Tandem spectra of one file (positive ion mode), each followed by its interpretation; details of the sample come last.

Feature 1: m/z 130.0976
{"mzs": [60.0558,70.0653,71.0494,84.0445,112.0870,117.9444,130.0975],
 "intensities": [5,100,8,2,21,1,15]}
Ion C5H12N3O+, likely [M+H]+ of C5H11N3O; structure open. Estimated probability 0.88. Elutes at 5.6 min. CE 30.
Annotated peaks: 70.0653 C4H8N+ loss of CH4N2O | 71.0494 C4H7O+ loss of CH5N3 | 112.0870 C5H10N3+ loss of H2O | 130.0975 C5H12N3O+ precursor
Ranked candidates for C5H11N3O [M+H]+: 4-guanidinobutanal, N=C(N)NCCCC=O (18%) | 2-hydroxypyrrolidine-1-carboximidamide, N=C(N)N1CCCC1O (15%) | other (67%)

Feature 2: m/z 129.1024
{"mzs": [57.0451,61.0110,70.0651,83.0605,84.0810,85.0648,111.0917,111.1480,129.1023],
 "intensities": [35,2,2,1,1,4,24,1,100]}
The ion is C6H13N2O+. Estimated probability 0.99. Elutes at 5.6 min. CE 30.
Annotated peaks: 57.0451 C2H5N2+ loss of C4H8O | 70.0651 C4H8N+ loss of C2H5NO | 85.0648 C5H9O+ loss of CH4N2 | 111.0917 C6H11N2+ loss of H2O | 129.1023 C6H13N2O+ precursor

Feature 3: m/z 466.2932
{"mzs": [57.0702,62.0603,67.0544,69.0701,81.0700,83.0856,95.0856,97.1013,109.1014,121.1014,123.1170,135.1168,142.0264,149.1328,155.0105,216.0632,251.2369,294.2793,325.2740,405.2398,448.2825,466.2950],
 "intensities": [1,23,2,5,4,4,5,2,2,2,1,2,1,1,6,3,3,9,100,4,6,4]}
[M+H]+ of LPE 17:1, C22H44NO7P (rule-based lipid annotation). Double-bond position and branching are not determined. Elutes at 5.6 min. CE 30.
Annotated peaks: 62.0603 C2H8NO+ | 69.0701 C5H9+ | 81.0700 C6H9+ | 83.0856 C6H11+ | 95.0856 C7H11+ | 155.0105 C3H8O5P+ | 294.2793 C19H36NO+ | 325.2740 C20H37O3+ | 405.2398 C20H38O6P+ loss of C2H7NO | 448.2825 C22H43NO6P+ loss of H2O | 466.2950 C22H45NO7P+ precursor

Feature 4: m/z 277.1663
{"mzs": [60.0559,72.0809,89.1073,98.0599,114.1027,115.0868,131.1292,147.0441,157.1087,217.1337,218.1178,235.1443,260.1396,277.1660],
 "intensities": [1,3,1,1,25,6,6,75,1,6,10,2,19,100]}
[M+H]+ of C14H20N4O2. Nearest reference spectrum Coumaroyl agmatine, C(CCCN=C(N)N)NC(=O)C=Cc1ccc(O)cc1; the fit is partial, so an isomer is as likely. (Cinnamic acids and derivatives). Elutes at 5.6 min. CE 30.
Annotated peaks: 72.0809 C4H10N+ | 114.1027 C5H12N3+ | 115.0868 C5H11N2O+ | 131.1292 C5H15N4+ | 147.0441 C9H7O2+ | 217.1337 C13H17N2O+ loss of CH4N2O | 218.1178 C13H16NO2+ loss of CH5N3 | 235.1443 C13H19N2O2+ loss of CH2N2 | 260.1396 C14H18N3O2+ loss of NH3 | 277.1660 C14H21N4O2+ precursor

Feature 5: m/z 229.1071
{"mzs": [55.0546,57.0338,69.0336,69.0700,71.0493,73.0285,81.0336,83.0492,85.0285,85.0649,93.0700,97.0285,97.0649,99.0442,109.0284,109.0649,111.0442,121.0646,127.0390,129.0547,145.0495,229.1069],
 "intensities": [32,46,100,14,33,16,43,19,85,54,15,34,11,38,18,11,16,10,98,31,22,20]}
The ion is C11H17O5+. Estimated probability 0.99. Elutes at 5.6 min. CE 30.
Annotated peaks: 55.0546 C4H7+ | 57.0338 C3H5O+ | 69.0336 C4H5O+ | 69.0700 C5H9+ | 71.0493 C4H7O+ | 73.0285 C3H5O2+ | 81.0336 C5H5O+ | 83.0492 C5H7O+ | 85.0285 C4H5O2+ | 85.0649 C5H9O+ | 93.0700 C7H9+ | 97.0285 C5H5O2+ | 97.0649 C6H9O+ | 99.0442 C5H7O2+ | 109.0284 C6H5O2+ | 109.0649 C7H9O+ | 111.0442 C6H7O2+ | 121.0646 C8H9O+ | 127.0390 C6H7O3+ | 129.0547 C6H9O3+ | 145.0495 C6H9O4+ loss of C5H8O | 229.1069 C11H17O5+ precursor

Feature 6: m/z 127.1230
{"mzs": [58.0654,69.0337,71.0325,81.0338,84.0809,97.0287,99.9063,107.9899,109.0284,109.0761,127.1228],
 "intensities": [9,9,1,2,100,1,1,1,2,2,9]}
The ion is C7H15N2+. Estimated probability 0.99. Elutes at 5.5 min. CE 30.
Annotated peaks: 58.0654 C3H8N+ loss of C4H7N | 84.0809 C5H10N+ loss of C2H5N | 127.1228 C7H15N2+ precursor

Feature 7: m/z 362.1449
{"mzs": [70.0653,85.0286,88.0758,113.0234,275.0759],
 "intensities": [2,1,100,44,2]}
Tentative composition C15H24NO9+. Estimated probability 0.67. Elutes at 5.6 min. CE 30.
Annotated peaks: 88.0758 C4H10NO+ | 113.0234 C5H5O3+

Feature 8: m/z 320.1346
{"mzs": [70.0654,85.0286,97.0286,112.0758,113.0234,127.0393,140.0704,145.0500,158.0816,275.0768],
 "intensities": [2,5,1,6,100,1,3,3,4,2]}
Tentative composition C13H22NO8+. Estimated probability 0.84. Elutes at 5.6 min. CE 30.
Annotated peaks: 85.0286 C4H5O2+ | 112.0758 C6H10NO+ | 113.0234 C5H5O3+

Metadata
Organism: Arabidopsis thaliana
Mass spectrometer: Thermo Q Exactive HF hybrid Orbitrap
Run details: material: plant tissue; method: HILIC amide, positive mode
Project: Arabidopsis Nit1 knockout metabolomics
